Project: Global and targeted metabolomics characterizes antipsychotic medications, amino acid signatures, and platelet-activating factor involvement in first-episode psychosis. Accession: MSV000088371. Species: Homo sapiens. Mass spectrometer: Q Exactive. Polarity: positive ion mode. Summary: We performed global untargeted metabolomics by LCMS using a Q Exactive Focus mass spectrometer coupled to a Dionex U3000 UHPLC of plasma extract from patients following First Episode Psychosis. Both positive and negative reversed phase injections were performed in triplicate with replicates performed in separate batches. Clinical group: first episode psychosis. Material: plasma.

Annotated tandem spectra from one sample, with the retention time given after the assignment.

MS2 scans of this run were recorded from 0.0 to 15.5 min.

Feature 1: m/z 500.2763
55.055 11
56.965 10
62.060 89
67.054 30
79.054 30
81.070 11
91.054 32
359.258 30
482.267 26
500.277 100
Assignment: [M+H]+ of LPE 20:5, C25H42NO7P (rule-based lipid annotation). Retention time: 11.4 min.
Peak formulas, by exact mass: 500.277 = C25H43NO7P+ (precursor); 482.267 = C25H41NO6P+; 359.258 = C23H35O3+; 91.054 = C7H7+; 81.070 = C6H9+; 79.054 = C6H7+; 67.054 = C5H7+; 62.060 = C2H8NO+; 55.055 = C4H7+

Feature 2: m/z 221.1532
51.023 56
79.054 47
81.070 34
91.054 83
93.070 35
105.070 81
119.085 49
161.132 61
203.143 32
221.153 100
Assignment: Ion formula C14H21O2+; adduct and structure open. Retention time: 15.0 min.
Peak formulas, by exact mass: 221.153 = C14H21O2+ (precursor); 203.143 = C14H19O+; 161.132 = C12H17+; 119.085 = C9H11+; 105.070 = C8H9+; 93.070 = C7H9+; 91.054 = C7H7+; 81.070 = C6H9+; 79.054 = C6H7+; 51.023 = C4H3+

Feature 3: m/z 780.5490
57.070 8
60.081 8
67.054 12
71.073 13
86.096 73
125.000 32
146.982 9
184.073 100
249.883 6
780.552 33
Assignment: Ion formula C44H79NO8P+; adduct and structure open. Likely class: Glycerophospholipids. Retention time: 10.7 min.
Peak formulas, by exact mass: 780.552 = C44H79NO8P+ (precursor); 184.073 = C5H15NO4P+; 125.000 = C2H6O4P+; 86.096 = C5H12N+; 67.054 = C5H7+; 60.081 = C3H10N+; 57.070 = C4H9+

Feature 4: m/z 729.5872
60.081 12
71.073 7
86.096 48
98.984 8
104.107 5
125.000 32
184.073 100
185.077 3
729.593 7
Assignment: Lipid: SM 36:2;O2 (C41H81N2O6P, [M+H]+). Retention time: 13.5 min.
Peak formulas, by exact mass: 729.593 = C41H82N2O6P+ (precursor); 184.073 = C5H15NO4P+; 125.000 = C2H6O4P+; 104.107 = C5H14NO+; 98.984 = H4O4P+; 86.096 = C5H12N+; 60.081 = C3H10N+

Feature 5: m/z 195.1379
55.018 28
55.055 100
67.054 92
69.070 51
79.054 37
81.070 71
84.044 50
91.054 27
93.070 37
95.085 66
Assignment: Ion formula C12H19O2+; adduct and structure open. Retention time: 11.0 min.
Peak formulas, by exact mass: 95.085 = C7H11+; 93.070 = C7H9+; 91.054 = C7H7+; 81.070 = C6H9+; 79.054 = C6H7+; 69.070 = C5H9+; 67.054 = C5H7+; 55.055 = C4H7+; 55.018 = C3H3O+

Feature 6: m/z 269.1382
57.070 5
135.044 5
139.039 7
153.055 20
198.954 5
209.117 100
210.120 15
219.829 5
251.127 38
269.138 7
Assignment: Ion formula C14H21O5+; adduct and structure open. Retention time: 10.5 min.
Peak formulas, by exact mass: 269.138 = C14H21O5+ (precursor); 251.127 = C14H19O4+; 209.117 = C12H17O3+; 153.055 = C8H9O3+; 139.039 = C7H7O3+; 135.044 = C8H7O2+; 57.070 = C4H9+

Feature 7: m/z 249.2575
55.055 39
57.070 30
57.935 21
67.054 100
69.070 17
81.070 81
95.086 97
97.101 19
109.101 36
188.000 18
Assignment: Ion formula C18H33+; adduct and structure open. Retention time: 12.9 min.
Peak formulas, by exact mass: 109.101 = C8H13+; 97.101 = C7H13+; 95.086 = C7H11+; 81.070 = C6H9+; 69.070 = C5H9+; 67.054 = C5H7+; 57.070 = C4H9+; 55.055 = C4H7+

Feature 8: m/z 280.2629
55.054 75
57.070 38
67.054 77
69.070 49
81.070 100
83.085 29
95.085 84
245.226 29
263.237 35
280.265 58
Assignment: Ion formula C18H34NO+; adduct and structure open. Likely class: Fatty Acyls. Retention time: 15.0 min.
Peak formulas, by exact mass: 280.265 = C18H34NO+ (precursor); 263.237 = C18H31O+; 245.226 = C18H29+; 95.085 = C7H11+; 83.085 = C6H11+; 81.070 = C6H9+; 69.070 = C5H9+; 67.054 = C5H7+; 57.070 = C4H9+; 55.054 = C4H7+

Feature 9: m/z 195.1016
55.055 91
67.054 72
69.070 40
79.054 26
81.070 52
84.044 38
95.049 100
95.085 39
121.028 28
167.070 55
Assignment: Ion C11H15O3+, likely [M+H]+ of C11H14O3; structure open. Likely class: Benzene and substituted derivatives. Retention time: 11.5 min.
Possible structures for C11H14O3 [M+H]+ (probability): Butyl paraben, CCCCOC(=O)c1ccc(O)cc1, p=25%; Ethyl 4-ethoxybenzoate, CCOC(=O)c1ccc(OCC)cc1, p=8%; tert-Butyl 4-hydroxybenzoate, CC(C)(C)OC(=O)c1ccc(O)cc1, p=4%; something else, p=63%
Peak formulas, by exact mass: 167.070 = C9H11O3+; 121.028 = C7H5O2+; 95.085 = C7H11+; 95.049 = C6H7O+; 81.070 = C6H9+; 79.054 = C6H7+; 69.070 = C5H9+; 67.054 = C5H7+; 55.055 = C4H7+

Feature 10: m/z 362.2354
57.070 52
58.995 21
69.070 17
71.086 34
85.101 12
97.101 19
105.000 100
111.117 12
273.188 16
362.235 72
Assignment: Ion C18H36NO4S+, likely [M+H]+ of C18H35NO4S; structure open. Likely class: Carboxylic acids and derivatives. Retention time: 12.4 min.
Possible structures for C18H35NO4S [M+H]+ (probability): CCCCCCCCCCCCOC(=O)CCSCC(N)C(=O)O (in silico), p=22%; something else, p=78%
Peak formulas, by exact mass: 362.235 = C18H36NO4S+ (precursor); 273.188 = C15H29O2S+; 111.117 = C8H15+; 105.000 = C3H5O2S+; 97.101 = C7H13+; 85.101 = C6H13+; 71.086 = C5H11+; 69.070 = C5H9+; 58.995 = C2H3S+; 57.070 = C4H9+

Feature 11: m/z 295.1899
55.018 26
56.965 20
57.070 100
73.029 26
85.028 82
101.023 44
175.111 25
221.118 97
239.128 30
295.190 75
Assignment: Ion C17H27O4+, likely [M+H]+ of C17H26O4; structure open. Retention time: 11.0 min.
Peak formulas, by exact mass: 295.190 = C17H27O4+ (precursor); 239.128 = C13H19O4+; 221.118 = C13H17O3+; 175.111 = C12H15O+; 101.023 = C4H5O3+; 85.028 = C4H5O2+; 73.029 = C3H5O2+; 57.070 = C4H9+; 55.018 = C3H3O+

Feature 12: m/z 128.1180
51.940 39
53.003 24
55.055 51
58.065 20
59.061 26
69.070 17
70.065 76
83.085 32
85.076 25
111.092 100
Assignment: Ion C6H14N3+, likely [M+H]+ of C6H13N3; structure open. Retention time: 15.1 min.
Peak formulas, by exact mass: 111.092 = C6H11N2+; 85.076 = C4H9N2+; 70.065 = C4H8N+; 69.070 = C5H9+; 59.061 = C2H7N2+; 58.065 = C3H8N+; 55.055 = C4H7+

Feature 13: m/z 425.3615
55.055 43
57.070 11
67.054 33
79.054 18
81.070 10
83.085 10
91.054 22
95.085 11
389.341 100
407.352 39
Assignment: Ion C26H49O4+, likely [M+H]+ of C26H48O4; structure open. Retention time: 14.5 min.
Peak formulas, by exact mass: 407.352 = C26H47O3+; 389.341 = C26H45O2+; 95.085 = C7H11+; 91.054 = C7H7+; 83.085 = C6H11+; 81.070 = C6H9+; 79.054 = C6H7+; 67.054 = C5H7+; 57.070 = C4H9+; 55.055 = C4H7+

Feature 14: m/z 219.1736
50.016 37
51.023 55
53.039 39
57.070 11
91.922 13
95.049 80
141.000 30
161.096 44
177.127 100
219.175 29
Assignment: Ion formula C15H23O+; adduct and structure open. Retention time: 14.8 min.
Peak formulas, by exact mass: 219.175 = C15H23O+ (precursor); 177.127 = C12H17O+; 161.096 = C11H13O+; 95.049 = C6H7O+; 57.070 = C4H9+; 53.039 = C4H5+; 51.023 = C4H3+; 50.016 = C4H2+•

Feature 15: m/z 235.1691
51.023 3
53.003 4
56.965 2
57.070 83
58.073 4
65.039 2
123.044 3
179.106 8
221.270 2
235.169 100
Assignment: Ion formula C15H23O2+; adduct and structure open. Retention time: 12.5 min.
Peak formulas, by exact mass: 235.169 = C15H23O2+ (precursor); 179.106 = C11H15O2+; 57.070 = C4H9+; 53.003 = C3HO+

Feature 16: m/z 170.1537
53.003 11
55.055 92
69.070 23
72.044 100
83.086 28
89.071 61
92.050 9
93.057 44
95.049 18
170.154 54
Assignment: Ion formula C10H20NO+; adduct and structure open. Retention time: 12.3 min.
Peak formulas, by exact mass: 170.154 = C10H20NO+ (precursor); 83.086 = C6H11+; 72.044 = C3H6NO+; 69.070 = C5H9+; 55.055 = C4H7+; 53.003 = C3HO+

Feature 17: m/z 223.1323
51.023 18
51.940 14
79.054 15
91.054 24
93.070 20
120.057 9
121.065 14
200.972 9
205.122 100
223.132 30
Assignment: Ion formula C13H19O3+; adduct and structure open. Likely class: Benzene and substituted derivatives. Retention time: 12.1 min.
Peak formulas, by exact mass: 223.132 = C13H19O3+ (precursor); 205.122 = C13H17O2+; 121.065 = C8H9O+; 93.070 = C7H9+; 91.054 = C7H7+; 79.054 = C6H7+; 51.023 = C4H3+

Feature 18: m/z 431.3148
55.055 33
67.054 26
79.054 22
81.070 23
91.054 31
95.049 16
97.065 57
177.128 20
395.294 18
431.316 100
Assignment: Ion formula C27H43O4+; adduct and structure open. Likely class: Steroids and steroid derivatives. Retention time: 12.8 min.
Peak formulas, by exact mass: 431.316 = C27H43O4+ (precursor); 395.294 = C27H39O2+; 177.128 = C12H17O+; 97.065 = C6H9O+; 95.049 = C6H7O+; 91.054 = C7H7+; 81.070 = C6H9+; 79.054 = C6H7+; 67.054 = C5H7+; 55.055 = C4H7+

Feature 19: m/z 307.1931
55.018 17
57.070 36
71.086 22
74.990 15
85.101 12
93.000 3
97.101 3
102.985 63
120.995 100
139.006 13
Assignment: Ion C15H31O4S+, likely [M+H]+ of C15H30O4S; structure open. Retention time: 14.0 min.
Possible structures for C15H30O4S [M+H]+ (probability): 3-dodecylsulfonylpropanoic acid, CCCCCCCCCCCCS(=O)(=O)CCC(=O)O, p=16%; something else, p=84%
Peak formulas, by exact mass: 139.006 = C3H7O4S+; 120.995 = C3H5O3S+; 102.985 = C3H3O2S+; 85.101 = C6H13+; 74.990 = C2H3OS+; 71.086 = C5H11+; 57.070 = C4H9+; 55.018 = C3H3O+

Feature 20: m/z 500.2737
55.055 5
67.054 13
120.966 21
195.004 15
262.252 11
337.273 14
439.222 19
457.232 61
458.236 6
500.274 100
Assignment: Lipid LPE 18:2 (C23H44NO7P, [M+Na]+); chains and positions are not fixed. Retention time: 12.1 min.
Peak formulas, by exact mass: 500.274 = C23H44NNaO7P+ (precursor); 457.232 = C21H39NaO7P+; 439.222 = C21H37NaO6P+; 337.273 = C21H37O3+; 262.252 = C18H32N+; 195.004 = C3H9NaO6P+; 67.054 = C5H7+; 55.055 = C4H7+

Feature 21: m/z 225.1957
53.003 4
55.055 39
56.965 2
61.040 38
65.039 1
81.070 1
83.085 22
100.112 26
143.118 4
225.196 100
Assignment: Neutral formula C13H24N2O ([M+H]+); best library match Dicyclohexylurea, SMILES O=C(NC1CCCCC1)NC1CCCCC1. Class: Organic acids and derivatives / Organic carbonic acids and derivatives. Retention time: 10.2 min.
Peak formulas, by exact mass: 225.196 = C13H25N2O+ (precursor); 143.118 = C7H15N2O+ from *NC(=O)NC1CCCCC1; 100.112 = C6H14N+ from *NC1CCCCC1; 83.085 = C6H11+ from *C1CCCCC1; 55.055 = C4H7+

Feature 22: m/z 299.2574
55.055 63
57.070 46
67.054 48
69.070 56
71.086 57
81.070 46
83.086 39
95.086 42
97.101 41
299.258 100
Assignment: Ion formula C18H35O3+; adduct and structure open. Retention time: 13.9 min.
Peak formulas, by exact mass: 299.258 = C18H35O3+ (precursor); 97.101 = C7H13+; 95.086 = C7H11+; 83.086 = C6H11+; 81.070 = C6H9+; 71.086 = C5H11+; 69.070 = C5H9+; 67.054 = C5H7+; 57.070 = C4H9+; 55.055 = C4H7+

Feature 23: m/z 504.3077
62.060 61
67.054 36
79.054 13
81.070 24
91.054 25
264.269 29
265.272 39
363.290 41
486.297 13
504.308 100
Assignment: [M+H]+ of LPE 20:3, C25H46NO7P (rule-based lipid annotation). Retention time: 12.6 min.
Peak formulas, by exact mass: 504.308 = C25H47NO7P+ (precursor); 486.297 = C25H45NO6P+; 363.290 = C23H39O3+; 264.269 = C18H34N+; 91.054 = C7H7+; 81.070 = C6H9+; 79.054 = C6H7+; 67.054 = C5H7+; 62.060 = C2H8NO+

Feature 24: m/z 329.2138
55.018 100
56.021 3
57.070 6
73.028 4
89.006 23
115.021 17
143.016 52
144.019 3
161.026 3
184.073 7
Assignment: Ion formula C18H33O3S+; adduct and structure open. Another ion of the same compound would help confirm this. Retention time: 14.9 min.
Peak formulas, by exact mass: 143.016 = C6H7O2S+; 115.021 = C5H7OS+; 89.006 = C3H5OS+; 57.070 = C4H9+; 55.018 = C3H3O+

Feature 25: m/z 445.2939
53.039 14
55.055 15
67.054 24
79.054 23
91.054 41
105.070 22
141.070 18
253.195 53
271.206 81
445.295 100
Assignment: Ion formula C27H41O5+; adduct and structure open. Likely class: Steroids and steroid derivatives. Retention time: 13.2 min.
Peak formulas, by exact mass: 445.295 = C27H41O5+ (precursor); 271.206 = C19H27O+; 253.195 = C19H25+; 141.070 = C11H9+; 105.070 = C8H9+; 91.054 = C7H7+; 79.054 = C6H7+; 67.054 = C5H7+; 55.055 = C4H7+; 53.039 = C4H5+

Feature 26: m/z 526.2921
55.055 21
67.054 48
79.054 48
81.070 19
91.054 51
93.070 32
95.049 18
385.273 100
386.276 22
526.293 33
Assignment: Level 3: LPE 22:6 | C27H44NO7P | [M+H]+. Retention time: 11.8 min.
Peak formulas, by exact mass: 526.293 = C27H45NO7P+ (precursor); 385.273 = C25H37O3+; 95.049 = C6H7O+; 93.070 = C7H9+; 91.054 = C7H7+; 81.070 = C6H9+; 79.054 = C6H7+; 67.054 = C5H7+; 55.055 = C4H7+

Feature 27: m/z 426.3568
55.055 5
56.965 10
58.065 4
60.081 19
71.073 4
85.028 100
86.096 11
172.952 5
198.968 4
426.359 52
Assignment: Ion formula C25H48NO4+; adduct and structure open. Likely class: Fatty Acyls. Retention time: 12.5 min.
Peak formulas, by exact mass: 426.359 = C25H48NO4+ (precursor); 86.096 = C5H12N+; 85.028 = C4H5O2+; 60.081 = C3H10N+; 58.065 = C3H8N+; 55.055 = C4H7+
